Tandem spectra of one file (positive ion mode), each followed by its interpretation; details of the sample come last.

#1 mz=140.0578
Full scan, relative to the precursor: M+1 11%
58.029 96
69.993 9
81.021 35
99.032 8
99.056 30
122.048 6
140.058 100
No confident match or formula. Eluted at 24.7 min. CE 30.

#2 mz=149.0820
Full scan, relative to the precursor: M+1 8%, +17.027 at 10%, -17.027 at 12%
65.039 5 C5H5+
67.030 100 C3H3N2+
108.056 6 C5H6N3+
108.068 10 C6H8N2+•
121.028 24
121.040 7
149.082 32 C7H9N4+ precursor
Ion formula C7H9N4+; adduct and structure open. Estimated probability 0.98. Eluted at 24.7 min. CE 30.
Ranked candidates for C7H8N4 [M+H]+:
- (2,6-dimethylpyrimidin-4-yl)cyanamide, Cc1cc(NC#N)nc(C)n1 0.40
- 5,7-dimethyl-[1,2,4]triazolo[1,5-a]pyrimidine, Cc1cc(C)n2ncnc2n1 0.08
- (4,6-Dimethylpyrimidin-2-yl)cyanamide, Cc1cc(C)nc(NC#N)n1 0.06
- not listed 0.46

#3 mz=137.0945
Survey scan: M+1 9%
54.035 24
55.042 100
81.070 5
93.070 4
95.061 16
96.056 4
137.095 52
Not annotated. Eluted at 24.7 min. CE 30.

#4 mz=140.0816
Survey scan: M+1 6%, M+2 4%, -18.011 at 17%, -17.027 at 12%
57.045 5 C2H5N2+
58.029 100 C2H4NO+
69.993 8
81.021 41 C4H3NO+•
99.032 7
99.056 34 C4H7N2O+
122.048 10
140.082 14 C6H10N3O+ precursor
Ion formula C6H10N3O+; adduct and structure open. Estimated probability 0.99. Eluted at 24.8 min. CE 30.

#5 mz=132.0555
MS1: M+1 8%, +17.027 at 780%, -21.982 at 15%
64.019 4 C4H2N+
80.050 12
91.030 100 C5H3N2+
105.045 22 C6H5N2+
132.056 32 C7H6N3+ precursor
Ion formula C7H6N3+; adduct and structure open. Estimated probability 1.00. Eluted at 24.7 min. CE 30.

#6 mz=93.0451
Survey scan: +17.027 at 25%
52.019 10 C3H2N+
53.022 3
53.039 4 C4H5+
66.034 25 C4H4N+
67.030 4 C3H3N2+
75.995 2
77.039 3
91.055 14
93.045 100 C5H5N2+ precursor
Ion formula C5H5N2+; adduct and structure open. Estimated probability 0.91. Eluted at 24.7 min. CE 30.

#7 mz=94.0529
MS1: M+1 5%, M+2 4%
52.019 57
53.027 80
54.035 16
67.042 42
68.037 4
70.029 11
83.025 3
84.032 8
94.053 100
Unknown. Eluted at 24.8 min. CE 30.

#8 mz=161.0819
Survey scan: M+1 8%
54.035 5 C3H4N+
68.050 17 C4H6N+
78.034 6 C5H4N+
79.030 7 C4H3N2+
92.050 7 C6H6N+
93.045 37 C5H5N2+
95.061 11 C5H7N2+
96.045 6
108.056 5 C5H6N3+
119.061 14 C7H7N2+
120.056 59 C6H6N3+
121.064 21 C6H7N3+•
134.071 13 C7H8N3+
161.082 100 C8H9N4+ precursor
Ion formula C8H9N4+; adduct and structure open. Estimated probability 1.00. Eluted at 24.7 min. CE 30.

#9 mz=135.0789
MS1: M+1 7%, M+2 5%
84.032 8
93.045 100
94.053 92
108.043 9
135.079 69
No annotation. Eluted at 24.7 min. CE 30.

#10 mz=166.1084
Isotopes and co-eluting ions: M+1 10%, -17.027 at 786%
125.082 100 C5H9N4+
149.082 19 C7H9N4+
166.109 34 C7H12N5+ precursor
Ion formula C7H12N5+; adduct and structure open. Estimated probability 1.00. Eluted at 24.7 min. CE 30.

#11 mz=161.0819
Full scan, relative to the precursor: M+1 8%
54.035 6 C3H4N+
68.050 17 C4H6N+
78.034 5 C5H4N+
79.030 8 C4H3N2+
92.050 6 C6H6N+
93.045 35 C5H5N2+
95.061 11 C5H7N2+
96.045 8
111.056 5
119.061 15 C7H7N2+
120.056 61 C6H6N3+
121.064 21 C6H7N3+•
134.071 13 C7H8N3+
161.082 100 C8H9N4+ precursor
Ion formula C8H9N4+; adduct and structure open. Estimated probability 1.00. Eluted at 24.6 min. CE 30.

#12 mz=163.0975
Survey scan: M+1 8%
54.035 80 C3H4N+
81.045 100 C4H5N2+
82.053 64
122.048 6
122.071 95 C6H8N3+
123.079 70 C6H9N3+•
140.082 9
163.098 57 C8H11N4+ precursor
Ion formula C8H11N4+; adduct and structure open. Estimated probability 1.00. Eluted at 24.8 min. CE 30.

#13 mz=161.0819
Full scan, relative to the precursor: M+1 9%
54.035 7 C3H4N+
68.050 19 C4H6N+
69.045 4 C3H5N2+
78.034 6 C5H4N+
79.030 8 C4H3N2+
92.050 6 C6H6N+
93.045 33 C5H5N2+
95.061 11 C5H7N2+
96.045 7
119.061 13 C7H7N2+
120.056 59 C6H6N3+
121.064 22 C6H7N3+•
134.071 13 C7H8N3+
161.082 100 C8H9N4+ precursor
Ion formula C8H9N4+; adduct and structure open. Estimated probability 1.00. Eluted at 24.8 min. CE 30.

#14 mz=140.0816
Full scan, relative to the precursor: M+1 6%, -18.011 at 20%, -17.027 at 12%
57.045 5 C2H5N2+
58.029 100 C2H4NO+
69.993 10
81.021 32 C4H3NO+•
99.032 8
99.056 33 C4H7N2O+
122.048 5
140.082 15 C6H10N3O+ precursor
Ion formula C6H10N3O+; adduct and structure open. Estimated probability 0.99. Eluted at 24.7 min. CE 30.

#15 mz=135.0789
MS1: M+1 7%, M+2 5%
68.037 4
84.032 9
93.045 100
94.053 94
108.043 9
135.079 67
Unknown. Eluted at 24.7 min. CE 30.

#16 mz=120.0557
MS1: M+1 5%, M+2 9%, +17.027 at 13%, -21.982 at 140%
52.019 4 C3H2N+
66.034 2 C4H4N+
68.050 3
79.030 22 C4H3N2+
93.045 28 C5H5N2+
105.070 2
120.056 100 C6H6N3+ precursor
Ion formula C6H6N3+; adduct and structure open. Estimated probability 1.00. Eluted at 24.6 min. CE 30.

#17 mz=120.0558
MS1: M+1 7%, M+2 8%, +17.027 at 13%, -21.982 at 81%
52.019 3 C3H2N+
66.034 2 C4H4N+
68.050 3
79.030 22 C4H3N2+
93.045 27 C5H5N2+
105.070 2
120.056 100 C6H6N3+ precursor
Ion formula C6H6N3+; adduct and structure open. Estimated probability 1.00. Eluted at 24.7 min. CE 30.

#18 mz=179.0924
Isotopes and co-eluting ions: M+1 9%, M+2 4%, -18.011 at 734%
56.014 16 C2H2NO+
95.061 16 C5H7N2+
97.040 15 C4H5N2O+
137.082 100 C6H9N4+
161.082 4 C8H9N4+
179.093 23 C8H11N4O+ precursor
Ion formula C8H11N4O+; adduct and structure open. Estimated probability 1.00. Eluted at 24.7 min. CE 30.

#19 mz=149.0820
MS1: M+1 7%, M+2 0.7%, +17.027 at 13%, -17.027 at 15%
65.039 6 C5H5+
67.030 100 C3H3N2+
108.056 5 C5H6N3+
108.068 13 C6H8N2+•
121.028 28
121.040 9
149.082 24 C7H9N4+ precursor
Ion formula C7H9N4+; adduct and structure open. Estimated probability 0.98. Eluted at 24.7 min. CE 30.
Ranked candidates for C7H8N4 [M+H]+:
- (2,6-dimethylpyrimidin-4-yl)cyanamide, Cc1cc(NC#N)nc(C)n1 0.40
- 5,7-dimethyl-[1,2,4]triazolo[1,5-a]pyrimidine, Cc1cc(C)n2ncnc2n1 0.08
- (4,6-Dimethylpyrimidin-2-yl)cyanamide, Cc1cc(C)nc(NC#N)n1 0.06
- not listed 0.46

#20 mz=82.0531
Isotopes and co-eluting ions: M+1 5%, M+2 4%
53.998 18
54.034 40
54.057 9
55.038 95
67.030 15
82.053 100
Unknown. Eluted at 24.7 min. CE 30.

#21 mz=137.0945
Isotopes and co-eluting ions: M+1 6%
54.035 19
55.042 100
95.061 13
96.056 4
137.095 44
No confident match or formula. Eluted at 24.6 min. CE 30.

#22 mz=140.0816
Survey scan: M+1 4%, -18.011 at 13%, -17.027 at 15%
58.029 100 C2H4NO+
69.993 8
81.021 49 C4H3NO+•
98.072 5 C4H8N3+
99.032 8
99.056 32 C4H7N2O+
122.048 11 C6H6N2O+•
140.082 11 C6H10N3O+ precursor
Ion formula C6H10N3O+; adduct and structure open. Estimated probability 0.99. Eluted at 24.7 min. CE 30.

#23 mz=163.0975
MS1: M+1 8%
54.035 85 C3H4N+
81.045 100 C4H5N2+
82.053 74
122.048 6
122.071 95 C6H8N3+
123.079 85 C6H9N3+•
140.082 15
163.098 67 C8H11N4+ precursor
Ion formula C8H11N4+; adduct and structure open. Estimated probability 1.00. Eluted at 24.6 min. CE 30.

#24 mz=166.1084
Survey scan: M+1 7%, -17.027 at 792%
125.082 100 C5H9N4+
149.082 19 C7H9N4+
166.109 36 C7H12N5+ precursor
Ion formula C7H12N5+; adduct and structure open. Estimated probability 1.00. Eluted at 24.7 min. CE 30.

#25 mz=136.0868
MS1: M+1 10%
54.035 84 C3H4N+
93.045 14 C5H5N2+
94.040 4 C4H4N3+
94.048 28
94.053 8
95.056 19
95.061 6 C5H7N2+
96.069 8
109.076 13 C6H9N2+
119.035 13
136.087 100 C7H10N3+ precursor
Ion formula C7H10N3+; adduct and structure open. Estimated probability 1.00. Eluted at 24.7 min. CE 30.
Ranked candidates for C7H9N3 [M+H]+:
- 3-(2-Methyl-1H-imidazol-1-yl)propanenitrile, Cc1nccn1CCC#N 0.11
- not listed 0.89

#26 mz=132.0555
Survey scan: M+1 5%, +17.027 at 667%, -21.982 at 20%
64.019 5 C4H2N+
80.050 13
91.030 100 C5H3N2+
105.045 25 C6H5N2+
132.056 33 C7H6N3+ precursor
Ion formula C7H6N3+; adduct and structure open. Estimated probability 1.00. Eluted at 24.7 min. CE 30.

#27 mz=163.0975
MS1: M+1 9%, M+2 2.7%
54.035 92 C3H4N+
81.045 100 C4H5N2+
82.053 67
122.048 6
122.071 95 C6H8N3+
123.079 73 C6H9N3+•
140.082 10
163.098 56 C8H11N4+ precursor
Ion formula C8H11N4+; adduct and structure open. Estimated probability 1.00. Eluted at 24.7 min. CE 30.

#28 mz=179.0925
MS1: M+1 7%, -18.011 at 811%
56.014 11 C2H2NO+
95.061 17 C5H7N2+
97.040 10 C4H5N2O+
137.082 100 C6H9N4+
161.082 5 C8H9N4+
179.092 21 C8H11N4O+ precursor
Ion formula C8H11N4O+; adduct and structure open. Estimated probability 1.00. Eluted at 24.6 min. CE 30.

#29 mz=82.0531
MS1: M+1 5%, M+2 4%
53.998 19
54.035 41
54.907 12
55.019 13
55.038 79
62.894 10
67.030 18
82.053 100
No confident match or formula. Eluted at 24.8 min. CE 30.

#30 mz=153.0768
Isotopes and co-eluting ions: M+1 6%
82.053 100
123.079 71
Likely formula C6H8N4O ([M+H]+, ion C6H9N4O+). Estimated probability 0.83. Eluted at 24.8 min. CE 30.
Ranked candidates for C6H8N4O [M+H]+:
- 2-methyl-5-(nitrosomethyl)pyrimidin-4-amine, Cc1ncc(CN=O)c(N)n1 0.08
- N-(2,6-dimethylpyrimidin-4-yl)nitrous amide, Cc1cc(NN=O)nc(C)n1 0.04
- not listed 0.88

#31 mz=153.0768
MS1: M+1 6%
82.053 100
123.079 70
Likely formula C6H8N4O ([M+H]+, ion C6H9N4O+). Estimated probability 0.83. Eluted at 24.7 min. CE 30.
Ranked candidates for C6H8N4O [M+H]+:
- 2-methyl-5-(nitrosomethyl)pyrimidin-4-amine, Cc1ncc(CN=O)c(N)n1 0.08
- N-(2,6-dimethylpyrimidin-4-yl)nitrous amide, Cc1cc(NN=O)nc(C)n1 0.04
- not listed 0.88

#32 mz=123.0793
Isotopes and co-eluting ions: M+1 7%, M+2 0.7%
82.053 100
No confident match or formula. Eluted at 24.7 min. CE 30.

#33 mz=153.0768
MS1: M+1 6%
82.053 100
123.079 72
Likely formula C6H8N4O ([M+H]+, ion C6H9N4O+). Estimated probability 0.83. Eluted at 24.6 min. CE 30.
Ranked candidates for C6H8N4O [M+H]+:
- 2-methyl-5-(nitrosomethyl)pyrimidin-4-amine, Cc1ncc(CN=O)c(N)n1 0.08
- N-(2,6-dimethylpyrimidin-4-yl)nitrous amide, Cc1cc(NN=O)nc(C)n1 0.04
- not listed 0.88

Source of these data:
Organism: Mus musculus
Instrument: Thermo Q Exactive HF-X Orbitrap
Material: Liver
Extract: acetonitrile/methanol/water 4/4/2
Method: HILIC positive mode
Treatment: fasting 18 h
Genotype: hepatic Pptc7 knockout
Data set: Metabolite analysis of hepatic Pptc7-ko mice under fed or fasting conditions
